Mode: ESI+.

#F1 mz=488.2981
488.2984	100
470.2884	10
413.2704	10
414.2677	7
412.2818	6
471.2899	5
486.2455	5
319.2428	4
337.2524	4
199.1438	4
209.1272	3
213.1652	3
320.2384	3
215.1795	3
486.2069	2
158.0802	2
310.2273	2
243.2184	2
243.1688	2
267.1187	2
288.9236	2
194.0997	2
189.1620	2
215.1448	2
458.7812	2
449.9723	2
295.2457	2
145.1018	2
[M+Na]+ of C26H43NO6: glycocholic acid, CC(CCC(=O)NCC(=O)O)C1CCC2C3C(O)CC4CC(O)CCC4(C)C3CC(O)C12C, or an isomer much like it. tR 5.1 min.
Fragment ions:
488.2984 C26H43NNaO6+ precursor
470.2884 C26H41NNaO5+ (H2O lost)
413.2704 C26H37O4+ (H6NNaO2 lost)
337.2524 C24H33O+
320.2384 C23H30N+
319.2428 C24H31+
310.2273 C20H31NaO+•
267.1187 C12H20NaO5+
215.1795 C16H23+
158.0802 C7H12NO3+
145.1018 C11H13+
Chance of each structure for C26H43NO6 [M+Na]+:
0.16 glycocholic acid, CC(CCC(=O)NCC(=O)O)C1CCC2C3C(O)CC4CC(O)CCC4(C)C3CC(O)C12C
0.10 CC(CCC(=O)NCC(=O)O)C1CCC2C3(O)CCC4CC(O)CCC4(C)C3CC(O)C12C
0.05 glycohyocholic acid, CC(CCC(=O)NCC(=O)O)C1CCC2C3C(O)C(O)C4CC(O)CCC4(C)C3CCC12C
0.05 CC(CCC(=O)NCC(=O)O)C1CCC2C3CC(O)C4CC(O)CCC4(C)C3CC(O)C12C
0.64 other

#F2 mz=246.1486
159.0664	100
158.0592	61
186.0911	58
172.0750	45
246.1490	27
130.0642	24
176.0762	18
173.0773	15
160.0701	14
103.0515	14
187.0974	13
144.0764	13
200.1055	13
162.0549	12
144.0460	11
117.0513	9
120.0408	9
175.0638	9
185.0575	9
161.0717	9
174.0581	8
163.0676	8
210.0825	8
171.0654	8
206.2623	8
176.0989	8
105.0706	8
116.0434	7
C15H20NO2+; most likely C15H19NO2 as [M+H]+. No structure assigned. Class: Quinolines and derivatives. tR 5.1 min.
Fragment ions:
246.1490 C15H20NO2+ precursor
200.1055 C13H14NO+ (C2H6O lost)
186.0911 C12H12NO+ (C3H8O lost)
172.0750 C11H10NO+ (C4H10O lost)
162.0549 C9H8NO2+ (C6H12 lost)
159.0664 C10H9NO+•
158.0592 C10H8NO+ (C5H12O lost)
130.0642 C9H8N+
105.0706 C8H9+
Chance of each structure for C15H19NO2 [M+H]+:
0.47 2-hexyl-1-hydroxyquinolin-4-one, CCCCCCc1cc(=O)c2ccccc2n1O
0.53 other

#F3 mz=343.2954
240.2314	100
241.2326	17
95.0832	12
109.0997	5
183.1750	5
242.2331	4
The ion is C19H39N2O3+. tR 5.5 min.
Fragment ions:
240.2314 C15H30NO+
183.1750 C12H23O+

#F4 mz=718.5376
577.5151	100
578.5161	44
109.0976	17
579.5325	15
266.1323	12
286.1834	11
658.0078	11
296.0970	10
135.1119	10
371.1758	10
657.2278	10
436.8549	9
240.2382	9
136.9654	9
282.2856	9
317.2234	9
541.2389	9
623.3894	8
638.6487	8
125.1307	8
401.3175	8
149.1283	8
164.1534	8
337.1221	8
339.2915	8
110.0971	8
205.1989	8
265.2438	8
PE 34:1, C39H76NO8P, [M+H]+; phosphatidylethanolamine by its class-specific fragments. tR 7.1 min.
Fragment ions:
579.5325 C37H71O4+
577.5151 C37H69O4+
401.3175 C23H46O3P+
110.0971 C7H12N+

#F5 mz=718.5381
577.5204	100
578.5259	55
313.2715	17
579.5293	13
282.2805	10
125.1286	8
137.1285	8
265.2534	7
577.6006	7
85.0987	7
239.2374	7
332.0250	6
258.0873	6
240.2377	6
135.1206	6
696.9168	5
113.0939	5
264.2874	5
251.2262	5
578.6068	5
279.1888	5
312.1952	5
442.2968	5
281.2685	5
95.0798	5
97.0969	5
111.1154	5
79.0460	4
Fragments are those of a phosphatidylethanolamine. Mass fits PE 34:1, C39H76NO8P, as [M+H]+. Only the total of carbons and double bonds is known. tR 7.6 min.
Fragment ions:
578.5259 C33H73NO4P+
577.5204 C37H69O4+
313.2715 C19H37O3+
282.2805 C18H36NO+
265.2534 C18H33O+
258.0873 C11H17NO4P+
239.2374 C16H31O+
111.1154 C8H15+

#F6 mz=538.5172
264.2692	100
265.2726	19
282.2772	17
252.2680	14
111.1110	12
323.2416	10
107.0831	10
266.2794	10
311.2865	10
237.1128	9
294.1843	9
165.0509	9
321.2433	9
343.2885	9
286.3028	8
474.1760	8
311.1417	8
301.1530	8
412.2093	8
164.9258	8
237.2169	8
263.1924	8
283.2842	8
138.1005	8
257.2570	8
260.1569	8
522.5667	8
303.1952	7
Head-group and chain ions give ceramide: Cer 18:1;O2/16:0, C34H67NO3, [M+H]+. tR 8.5 min.
Fragment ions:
282.2772 C18H36NO+
264.2692 C18H34N+
252.2680 C17H34N+

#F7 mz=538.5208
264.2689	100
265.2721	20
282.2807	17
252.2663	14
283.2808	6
Head-group and chain ions give ceramide: Cer 18:1;O2/16:0, C34H67NO3, [M+H]+. tR 9.0 min.
Fragment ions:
282.2807 C18H36NO+
264.2689 C18H34N+
252.2663 C17H34N+

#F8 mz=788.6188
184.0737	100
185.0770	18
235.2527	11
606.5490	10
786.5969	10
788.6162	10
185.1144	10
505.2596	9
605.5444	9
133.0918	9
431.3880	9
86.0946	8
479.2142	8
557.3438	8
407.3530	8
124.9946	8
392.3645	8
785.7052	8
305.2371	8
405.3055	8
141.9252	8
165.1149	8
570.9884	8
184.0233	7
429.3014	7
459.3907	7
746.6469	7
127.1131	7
[M+H]+ of PC 36:1, C44H86NO8P (rule-based lipid annotation). tR 9.4 min.
Fragment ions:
788.6162 C44H87NO8P+ precursor
431.3880 C29H51O2+
429.3014 C27H41O4+
407.3530 C26H47O3+
184.0737 C5H15NO4P+
184.0233 C7H6NO5+

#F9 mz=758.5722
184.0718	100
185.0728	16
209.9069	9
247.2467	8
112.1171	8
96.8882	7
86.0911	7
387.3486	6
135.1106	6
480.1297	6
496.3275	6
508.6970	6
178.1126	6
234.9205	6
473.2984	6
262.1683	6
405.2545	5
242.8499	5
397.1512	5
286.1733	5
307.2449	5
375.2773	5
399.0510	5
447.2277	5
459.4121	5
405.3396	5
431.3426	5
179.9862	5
PC 34:2, C42H80NO8P, [M+H]+; phosphatidylcholine by its class-specific fragments. tR 9.4 min.
Fragment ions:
184.0718 C5H15NO4P+

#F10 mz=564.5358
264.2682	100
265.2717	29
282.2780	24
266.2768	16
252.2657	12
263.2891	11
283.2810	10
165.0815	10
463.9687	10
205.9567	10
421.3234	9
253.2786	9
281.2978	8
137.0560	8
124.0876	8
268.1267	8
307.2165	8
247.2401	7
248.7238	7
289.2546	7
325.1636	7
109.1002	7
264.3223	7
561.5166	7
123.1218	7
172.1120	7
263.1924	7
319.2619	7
Fragments are those of a ceramide. Mass fits Cer 18:1;O2/18:1, C36H69NO3, as [M+H]+. Double-bond positions are not determined. tR 9.5 min.
Fragment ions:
282.2780 C18H36NO+
264.2682 C18H34N+
247.2401 C18H31+
172.1120 C12H14N+
109.1002 C8H13+

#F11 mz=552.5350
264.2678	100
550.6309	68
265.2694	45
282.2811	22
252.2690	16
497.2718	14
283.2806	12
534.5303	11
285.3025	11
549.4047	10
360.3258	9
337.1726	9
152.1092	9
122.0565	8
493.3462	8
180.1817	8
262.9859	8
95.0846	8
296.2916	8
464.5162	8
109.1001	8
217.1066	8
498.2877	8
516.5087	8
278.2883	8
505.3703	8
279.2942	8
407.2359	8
Fragments are those of a ceramide. Mass fits Cer 18:1;O2/17:0, C35H69NO3, as [M+H]+. tR 11.0 min.
Fragment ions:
464.5162 C32H66N+ (C3H4O3 lost)
264.2678 C18H34N+
252.2690 C17H34N+
109.1001 C8H13+
95.0846 C7H11+

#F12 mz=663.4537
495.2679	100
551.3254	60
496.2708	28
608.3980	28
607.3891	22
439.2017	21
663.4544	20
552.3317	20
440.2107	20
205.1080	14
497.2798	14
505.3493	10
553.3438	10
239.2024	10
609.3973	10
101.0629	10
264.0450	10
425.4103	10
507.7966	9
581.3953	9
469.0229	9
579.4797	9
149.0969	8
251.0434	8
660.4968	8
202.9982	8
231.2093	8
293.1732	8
Tentative: Tris(2,4-di-tert-butylphenyl)phosphate (C42H63O4P, [M+H]+), CC(C)(C)c1ccc(OP(=O)(Oc2ccc(C(C)(C)C)cc2C(C)(C)C)Oc2ccc(C(C)(C)C)cc2C(C)(C)C)c(C(C)(C)C)c1, or a close isomer. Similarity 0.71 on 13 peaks. tR 11.9 min.
Fragment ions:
663.4544 C42H64O4P+ precursor
608.3980 C38H57O4P+•
607.3891 C38H56O4P+ (C4H8 lost)
551.3254 C34H48O4P+
495.2679 C30H40O4P+
440.2107 C26H33O4P+•
439.2017 C26H32O4P+

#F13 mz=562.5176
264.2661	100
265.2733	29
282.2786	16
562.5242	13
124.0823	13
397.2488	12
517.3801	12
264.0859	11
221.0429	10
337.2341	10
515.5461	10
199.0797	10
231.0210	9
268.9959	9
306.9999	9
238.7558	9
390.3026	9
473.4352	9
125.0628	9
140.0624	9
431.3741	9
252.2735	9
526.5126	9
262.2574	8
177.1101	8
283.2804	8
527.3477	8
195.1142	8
Cer 18:1;O2/18:2, C36H67NO3, [M+H]+; ceramide by its class-specific fragments. tR 12.1 min.
Fragment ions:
562.5242 C36H68NO3+ precursor
473.4352 C32H57O2+ (C4H11NO lost)
282.2786 C18H36NO+
264.2661 C18H34N+

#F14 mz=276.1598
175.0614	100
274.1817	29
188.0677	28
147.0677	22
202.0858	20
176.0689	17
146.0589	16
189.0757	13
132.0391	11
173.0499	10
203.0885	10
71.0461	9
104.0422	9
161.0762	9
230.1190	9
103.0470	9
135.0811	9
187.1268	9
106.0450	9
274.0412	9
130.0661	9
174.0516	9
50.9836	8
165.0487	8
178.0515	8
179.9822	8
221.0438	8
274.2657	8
C16H22NO3+; most likely C16H21NO3 as [M+H]+. No structure assigned. tR 12.3 min.
Fragment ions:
230.1190 C14H16NO2+ (C2H6O lost)
202.0858 C12H12NO2+ (C4H10O lost)
175.0614 C10H9NO2+•
147.0677 C9H9NO+•
146.0589 C9H8NO+
135.0811 C9H11O+
130.0661 C9H8N+
Chance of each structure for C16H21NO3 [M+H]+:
0.10 3-hydroxy-2-(7-hydroxyheptyl)-1H-quinolin-4-one, OCCCCCCCc1nc2ccccc2c(O)c1O (in silico)
0.90 other

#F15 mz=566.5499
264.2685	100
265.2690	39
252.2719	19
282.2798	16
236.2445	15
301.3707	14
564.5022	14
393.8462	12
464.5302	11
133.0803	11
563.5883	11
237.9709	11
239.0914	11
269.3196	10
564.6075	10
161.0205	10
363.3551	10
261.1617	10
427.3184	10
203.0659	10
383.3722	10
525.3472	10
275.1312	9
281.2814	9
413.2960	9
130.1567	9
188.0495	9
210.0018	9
ceramide; Cer 18:1;O2/18:0; C36H71NO3; [M+H]+. tR 12.8 min.
Fragment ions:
282.2798 C18H36NO+
281.2814 C19H37O+
269.3196 C19H41+
264.2685 C18H34N+

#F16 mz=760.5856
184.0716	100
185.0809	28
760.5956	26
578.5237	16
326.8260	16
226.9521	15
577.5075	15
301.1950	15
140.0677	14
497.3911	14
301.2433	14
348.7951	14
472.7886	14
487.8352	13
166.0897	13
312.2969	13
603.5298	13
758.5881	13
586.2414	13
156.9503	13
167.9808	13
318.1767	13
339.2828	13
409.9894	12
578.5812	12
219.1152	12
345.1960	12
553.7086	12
[M+H]+ of PC 34:1, C42H82NO8P (rule-based lipid annotation). Sum composition; the individual chains are not resolved. tR 13.2 min.
Fragment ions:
578.5237 C33H73NO4P+
301.1950 C23H25+
185.0809 C9H13O4+
184.0716 C5H15NO4P+

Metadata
Source: Pseudomonas aeruginosa
Instrument: maXis
Sample: treatment: no bicarbonate (control); strain: PA14
Project: Bicarbonate and Pseudomonas 3D
Tags: 3D Microbial culture
